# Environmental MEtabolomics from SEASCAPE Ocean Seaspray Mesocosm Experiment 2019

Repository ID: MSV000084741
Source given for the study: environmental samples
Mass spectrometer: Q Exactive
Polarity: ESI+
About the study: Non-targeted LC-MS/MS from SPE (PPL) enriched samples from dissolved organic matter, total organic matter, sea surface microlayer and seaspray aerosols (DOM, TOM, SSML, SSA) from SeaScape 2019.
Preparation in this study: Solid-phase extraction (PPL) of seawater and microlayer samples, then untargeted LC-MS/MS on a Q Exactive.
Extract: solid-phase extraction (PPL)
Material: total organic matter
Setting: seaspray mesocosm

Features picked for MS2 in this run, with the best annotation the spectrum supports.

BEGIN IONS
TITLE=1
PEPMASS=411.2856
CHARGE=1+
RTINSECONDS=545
98.0963 3
105.0701 2
188.9098 2
193.0498 4 C10H9O4+
244.2066 2
262.2172 2
279.2451 2
375.2669 6
393.2754 67 C22H37N2O4+ loss of H2O
411.2857 100 C22H39N2O5+ precursor
END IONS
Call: Likely formula C22H38N2O5 ([M+H]+, ion C22H39N2O5+).

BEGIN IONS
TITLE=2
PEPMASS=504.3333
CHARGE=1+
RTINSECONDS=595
93.0699 3
110.0965 100 C7H12N+
150.1279 2
346.2728 2
430.3330 11 C27H44NO3+ loss of C2H2O3
458.3267 2
468.3119 4
476.3351 5
486.3225 38 C29H44NO5+ loss of H2O
504.3336 29 C29H46NO6+ precursor
END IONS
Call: Likely formula C29H45NO6 ([M+H]+, ion C29H46NO6+).

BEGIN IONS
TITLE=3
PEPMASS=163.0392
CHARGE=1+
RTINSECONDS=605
79.0541 1 C6H7+ loss of C3O3
95.0491 1
133.0286 9 C8H5O2+ loss of CH2O
135.0443 10 C8H7O2+ loss of CO
135.0806 1
163.0397 100 C9H7O3+ precursor
END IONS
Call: Ion formula C9H7O3+; adduct and structure open.

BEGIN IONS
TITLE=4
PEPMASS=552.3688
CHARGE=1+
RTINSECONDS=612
93.0697 13 C7H9+
110.0965 14 C7H12N+
111.0805 35 C7H11O+
119.0857 13 C9H11+
128.1071 42 C7H14NO+
145.1015 11 C11H13+
159.1172 18 C12H15+
173.1326 12 C13H17+
534.3577 24 C34H48NO4+ loss of H2O
552.3694 100 C34H50NO5+ precursor
END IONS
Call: Ion formula C34H50NO5+; adduct and structure open.

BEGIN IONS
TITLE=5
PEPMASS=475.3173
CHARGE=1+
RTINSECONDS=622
95.0855 6 C7H11+
110.0965 5 C7H12N+
229.1588 7 C16H21O+
247.1695 9 C16H23O2+
276.1962 19 C17H26NO2+
309.2181 8 C17H29N2O3+
323.2332 5 C18H31N2O3+
439.2981 4
457.3071 30 C27H41N2O4+ loss of H2O
475.3183 100 C27H43N2O5+ precursor
END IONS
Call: Ion formula C27H43N2O5+; adduct and structure open.

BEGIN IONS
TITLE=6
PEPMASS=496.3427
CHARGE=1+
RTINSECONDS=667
104.1071 5 C5H14NO+
121.1011 2
132.1017 3
152.1071 2
182.1541 100 C11H20NO+
303.2065 3
304.2100 4
460.3250 3
478.3322 23 C31H44NO3+ loss of H2O
496.3417 27 C31H46NO4+ precursor
END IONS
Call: Level 4: C31H46NO4+.

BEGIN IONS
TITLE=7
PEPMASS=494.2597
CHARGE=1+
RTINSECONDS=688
69.0334 100 C4H5O+
87.0439 32 C4H7O2+
105.0545 14 C4H9O3+
155.0706 52 C8H11O3+
173.0816 14 C8H13O4+
182.1541 22 C11H20NO+
191.0921 11 C8H15O5+
193.0496 8 C10H9O4+
373.1754 10
420.1963 8
END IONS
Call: Ion formula C22H40NO11+; adduct and structure open.

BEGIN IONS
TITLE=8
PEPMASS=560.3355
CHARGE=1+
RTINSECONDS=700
156.1021 72 C8H14NO2+
450.2769 23 C25H41NO4P+
468.2881 43 C25H43NO5P+ loss of C3H8O3
486.2986 82 C25H45NO6P+ loss of C3H6O2
487.3018 20
506.2997 15
524.3139 46 C28H47NO6P+ loss of 2 H2O
542.3237 62 C28H49NO7P+ loss of H2O
543.3254 18
560.3327 100 C28H51NO8P+ precursor
END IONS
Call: C28H51NO8P+ fits the precursor and fragments; [M+H]+ of C28H50NO8P. Structure not assigned.

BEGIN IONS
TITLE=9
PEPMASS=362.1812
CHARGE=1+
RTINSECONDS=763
69.0335 100 C4H5O+
87.0441 10 C4H7O2+
155.0707 33 C8H11O3+
173.0817 5 C8H13O4+
END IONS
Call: Likely formula C16H24O8 ([M+NH4]+, ion C16H28NO8+).
Candidates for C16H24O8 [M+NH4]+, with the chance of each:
- 48% CC1CC(=O)OC(C)CC(=O)OC(C)CC(=O)OC(C)CC(=O)O1
- 3% CC=CC(=O)OC(C)CC(=O)OC(C)CC(=O)OC(C)CC(=O)O (in silico)
- 49% none of these

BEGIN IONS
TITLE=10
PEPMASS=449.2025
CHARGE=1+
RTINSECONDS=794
69.0334 100 C4H5O+
87.0440 33 C4H7O2+
105.0545 12 C4H9O3+
107.0863 3
135.0807 4 C9H11O+
149.0237 4 C8H5O3+
155.0704 21 C8H11O3+
161.0968 4 C11H13O+
173.0817 6 C8H13O4+
191.0921 4 C8H15O5+
END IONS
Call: Likely formula C20H32O11 ([M+H]+, ion C20H33O11+).
Candidates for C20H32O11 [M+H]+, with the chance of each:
- 52% CC(O)CC(=O)OC(C)CC(=O)OC(C)CC(=O)OC(C)CC(=O)OC(C)CC(=O)O
- 48% none of these

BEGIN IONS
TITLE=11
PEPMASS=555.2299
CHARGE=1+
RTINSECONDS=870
72.0807 36 C4H10N+
107.0491 40 C7H7O+
149.0235 41 C8H5O3+
173.0091 46
178.1228 56 C11H16NO+
180.1384 100 C11H18NO+
206.1177 54 C12H16NO2+
212.1105 49 C11H18NOS+
244.0828 79 C11H18NOS2+
285.1095 33 C13H21N2OS2+
END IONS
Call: Tentative composition C25H39N4O6S2+.
Candidates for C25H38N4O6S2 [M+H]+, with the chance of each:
- 8% CC=C1NC(=O)C2CCSSCCC=CC(CC(=O)NC(C(C)C)C(=O)N2)OC(=O)C(C(C)C)NC1=O
- 4% CC=C1NC(=O)C2CSSCCC=CC(CC(=O)NC(C(C)C)C(=O)N2)OC(=O)C(C(C)CC)NC1=O (in silico)
- 88% none of these

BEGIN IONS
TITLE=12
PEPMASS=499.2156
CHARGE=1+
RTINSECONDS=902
195.0631 23 C8H12NaO4+
209.0787 56 C9H14NaO4+
213.0737 43 C8H14NaO5+
223.0944 27 C10H16NaO4+
295.1158 44 C13H20NaO6+
299.1106 41 C12H20NaO7+
309.1314 100 C14H22NaO6+
313.1263 36 C13H22NaO7+
395.1682 46 C18H28NaO8+
499.2157 21 C22H36NaO11+ precursor
END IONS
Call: Likely formula C22H36O11 ([M+Na]+, ion C22H36NaO11+).

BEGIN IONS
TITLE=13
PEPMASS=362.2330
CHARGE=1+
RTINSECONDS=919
91.0543 7 C7H7+
105.0698 5 C8H9+
129.0701 9 C10H9+
133.0646 6 C9H9O+
135.1166 5 C10H15+
174.0916 45 C11H12NO+
175.0756 7 C11H11O2+
192.1022 100 C11H14NO2+
210.1128 90 C11H16NO3+
344.2218 9 C21H30NO3+ loss of H2O
END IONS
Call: Likely formula C21H31NO4 ([M+H]+, ion C21H32NO4+).

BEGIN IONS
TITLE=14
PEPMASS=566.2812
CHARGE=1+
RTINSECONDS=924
69.0333 100 C4H5O+
87.0438 17 C4H7O2+
101.0595 8 C5H9O2+
105.0548 3
119.0704 7 C5H11O3+
155.0702 35 C8H11O3+
173.0814 7 C8H13O4+
191.0911 3
205.1069 4 C9H17O5+
END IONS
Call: Likely formula C25H40O13 ([M+NH4]+, ion C25H44NO13+). Likely class: Carboxylic acids and derivatives.
Candidates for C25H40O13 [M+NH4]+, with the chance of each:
- 20% COC(=O)CC(C)OC(=O)CC(C)OC(=O)CC(C)OC(=O)CC(C)OC(=O)CC(C)OC(=O)CC(C)O (in silico)
- 80% none of these

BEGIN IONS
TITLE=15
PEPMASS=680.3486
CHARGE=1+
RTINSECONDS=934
69.0335 100 C4H5O+
83.0491 25 C5H7O+
87.0441 21 C4H7O2+
101.0600 7 C5H9O2+
152.1434 6 C10H18N+
155.0711 39 C8H11O3+
169.0867 8 C9H13O3+
173.0817 6 C8H13O4+
191.0933 5
224.2025 7
END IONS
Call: Likely formula C31H50O15 ([M+NH4]+, ion C31H54NO15+).

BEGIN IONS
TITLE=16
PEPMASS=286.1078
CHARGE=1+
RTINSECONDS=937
214.0865 2 C13H12NO2+ loss of C3H4O2
241.1065 2
242.1133 2
258.0757 3 C14H12NO4+ loss of C2H4
268.0698 2
268.0966 39 C16H14NO3+ loss of H2O
286.1075 100 C16H16NO4+ precursor
END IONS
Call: Ion formula C16H16NO4+; adduct and structure open.

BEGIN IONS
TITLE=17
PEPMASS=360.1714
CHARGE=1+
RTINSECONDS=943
224.0948 6
239.1057 4
268.1241 3
282.1241 7 C16H16N3O2+ loss of C6H6
283.1320 65 C16H17N3O2+•
315.1370 7 C20H17N3O+•
316.1409 2
328.1447 2
342.1604 14 C22H20N3O+ loss of H2O
360.1710 100 C22H22N3O2+ precursor
END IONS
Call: Tentative composition C22H22N3O2+.

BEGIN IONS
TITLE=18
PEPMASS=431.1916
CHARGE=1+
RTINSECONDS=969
69.0334 100 C4H5O+
87.0441 11 C4H7O2+
155.0706 12 C8H11O3+
END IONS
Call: Ion formula C20H31O10+; adduct and structure open.

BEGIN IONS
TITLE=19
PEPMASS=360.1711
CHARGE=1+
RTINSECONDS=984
210.0790 7
225.0900 5
236.0949 2
254.1048 3
268.1085 11 C15H14N3O2+ loss of C7H8
269.1163 75 C15H15N3O2+•
314.1300 2
315.1375 3
342.1599 10 C22H20N3O+ loss of H2O
360.1714 100 C22H22N3O2+ precursor
END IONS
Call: Likely formula C22H21N3O2 ([M+H]+, ion C22H22N3O2+).

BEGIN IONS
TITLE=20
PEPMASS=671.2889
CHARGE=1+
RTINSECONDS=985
209.0788 39 C9H14NaO4+
213.0742 24 C8H14NaO5+
281.1007 25 C12H18NaO6+
295.1157 100 C13H20NaO6+
309.1314 37 C14H22NaO6+
313.1268 30 C13H22NaO7+
381.1527 45 C17H26NaO8+
395.1682 38 C18H28NaO8+
399.1635 23 C17H28NaO9+
481.2048 22 C22H34NaO10+
END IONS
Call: Likely formula C30H48O15 ([M+Na]+, ion C30H48NaO15+). Likely class: Carboxylic acids and derivatives.

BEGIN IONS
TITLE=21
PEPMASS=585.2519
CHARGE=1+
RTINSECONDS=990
195.0630 30 C8H12NaO4+
209.0786 57 C9H14NaO4+
213.0735 33 C8H14NaO5+
281.0998 29 C12H18NaO6+
295.1155 100 C13H20NaO6+
299.1103 35 C12H20NaO7+
309.1311 57 C14H22NaO6+
313.1261 27 C13H22NaO7+
381.1522 20 C17H26NaO8+
395.1678 48 C18H28NaO8+
END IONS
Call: Likely formula C26H42O13 ([M+Na]+, ion C26H42NaO13+). Likely class: Carboxylic acids and derivatives.

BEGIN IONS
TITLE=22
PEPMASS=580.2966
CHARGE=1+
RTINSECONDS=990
69.0334 100 C4H5O+
83.0491 28 C5H7O+
87.0440 24 C4H7O2+
101.0598 16 C5H9O2+
105.0547 4
119.0700 5 C5H11O3+
144.0654 4
155.0704 30 C8H11O3+
169.0862 7 C9H13O3+
173.0812 5 C8H13O4+
END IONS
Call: Likely formula C26H42O13 ([M+NH4]+, ion C26H46NO13+).

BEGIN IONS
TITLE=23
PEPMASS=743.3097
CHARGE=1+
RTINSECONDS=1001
195.0631 49 C8H12NaO4+
209.0788 24 C9H14NaO4+
213.0736 23 C8H14NaO5+
281.1000 100 C12H18NaO6+
295.1158 87 C13H20NaO6+
299.1106 36 C12H20NaO7+
367.1370 46 C16H24NaO8+
381.1526 64 C17H26NaO8+
385.1475 23 C16H26NaO9+
467.1895 32 C21H32NaO10+
END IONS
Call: Likely formula C33H52O17 ([M+Na]+, ion C33H52NaO17+).
Candidates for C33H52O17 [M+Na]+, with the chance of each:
- 16% COC(=O)CC(C)OC(=O)CC(C)OC(=O)CC(C)OC(=O)CC(C)OC(=O)CC(C)OC(=O)CC(C)OC(=O)CC(C)OC(=O)CC(C)O (in silico)
- 84% none of these

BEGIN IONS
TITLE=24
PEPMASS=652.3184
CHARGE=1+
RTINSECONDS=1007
69.0334 100 C4H5O+
87.0440 15 C4H7O2+
101.0596 5 C5H9O2+
105.0544 3
119.0702 3
155.0706 36 C8H11O3+
173.0813 7 C8H13O4+
191.0911 2
259.1181 3
END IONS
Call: Likely formula C29H46O15 ([M+NH4]+, ion C29H50NO15+). Likely class: Carboxylic acids and derivatives.
Candidates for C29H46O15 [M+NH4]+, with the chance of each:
- 17% COC(=O)CC(C)OC(=O)CC(C)OC(=O)CC(C)OC(=O)CC(C)OC(=O)CC(C)OC(=O)CC(C)OC(=O)CC(C)O (in silico)
- 83% none of these

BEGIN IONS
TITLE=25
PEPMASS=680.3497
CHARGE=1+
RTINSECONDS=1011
69.0334 100 C4H5O+
70.0367 4
87.0440 14 C4H7O2+
101.0597 6 C5H9O2+
119.0703 4
155.0705 35 C8H11O3+
156.0741 3
173.0815 6 C8H13O4+
184.0743 4
191.0913 3
END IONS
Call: Likely formula C31H50O15 ([M+NH4]+, ion C31H54NO15+). Likely class: Carboxylic acids and derivatives.
Candidates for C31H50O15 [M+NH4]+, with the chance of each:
- 13% CCOC(=O)CC(C)OC(=O)CC(C)OC(=O)CC(C)OC(=O)CC(C)OC(=O)CC(C)OC(=O)CC(C)OC(=O)CC(C)OC (in silico)
- 10% CC(O)CC(=O)OC(C)CC(=O)OC(C)CC(=O)OC(C)CC(=O)OC(C)CC(=O)OC(C)CC(=O)OC(C)CC(=O)OC(C)C (in silico)
- 77% none of these

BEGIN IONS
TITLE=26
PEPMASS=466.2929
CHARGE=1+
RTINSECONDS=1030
69.0697 7 C5H9+
81.0697 9 C6H9+
83.0854 10 C6H11+
95.0853 9 C7H11+
97.1010 10 C7H13+
109.1011 6 C8H13+
121.1011 12 C9H13+
135.1169 11 C10H15+
149.1326 6 C11H17+
311.2583 100 C19H35O3+
END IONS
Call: Ion formula C22H45NO7P+; adduct and structure open. Likely class: Glycerophospholipids.

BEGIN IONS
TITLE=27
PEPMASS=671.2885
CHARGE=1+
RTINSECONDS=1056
195.0632 43 C8H12NaO4+
209.0788 50 C9H14NaO4+
213.0737 28 C8H14NaO5+
281.1001 64 C12H18NaO6+
295.1159 100 C13H20NaO6+
299.1107 36 C12H20NaO7+
309.1314 45 C14H22NaO6+
381.1528 45 C17H26NaO8+
385.1476 22 C16H26NaO9+
395.1683 40 C18H28NaO8+
END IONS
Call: Likely formula C30H48O15 ([M+Na]+, ion C30H48NaO15+).

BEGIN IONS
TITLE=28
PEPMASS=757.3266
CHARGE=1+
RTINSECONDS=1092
195.0631 46 C8H12NaO4+
209.0788 43 C9H14NaO4+
213.0737 23 C8H14NaO5+
281.1001 86 C12H18NaO6+
295.1158 100 C13H20NaO6+
299.1106 35 C12H20NaO7+
309.1314 35 C14H22NaO6+
367.1369 33 C16H24NaO8+
381.1527 54 C17H26NaO8+
395.1683 30 C18H28NaO8+
END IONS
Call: Likely formula C34H54O17 ([M+Na]+, ion C34H54NaO17+). Likely class: Carboxylic acids and derivatives.

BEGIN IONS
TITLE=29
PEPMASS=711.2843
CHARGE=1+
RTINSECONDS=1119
195.0632 33 C8H12NaO4+
281.1002 100 C12H18NaO6+
282.1035 13
367.1372 80 C16H24NaO8+
368.1405 14
453.1742 36 C20H30NaO10+
454.1776 9
539.2108 12 C24H36NaO12+
540.2145 4
625.2474 3
END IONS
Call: Ion formula C32H48NaO16+; adduct and structure open.

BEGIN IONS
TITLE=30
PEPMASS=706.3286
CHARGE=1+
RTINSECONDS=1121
69.0333 100 C4H5O+
87.0440 7 C4H7O2+
104.1064 2
149.0235 12 C8H5O3+
150.0261 3
155.0704 42 C8H11O3+
173.0794 2
184.0736 12 C9H12O4+•
193.0490 3
END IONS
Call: Likely formula C32H48O16 ([M+NH4]+, ion C32H52NO16+). This ion alone may not settle the call.
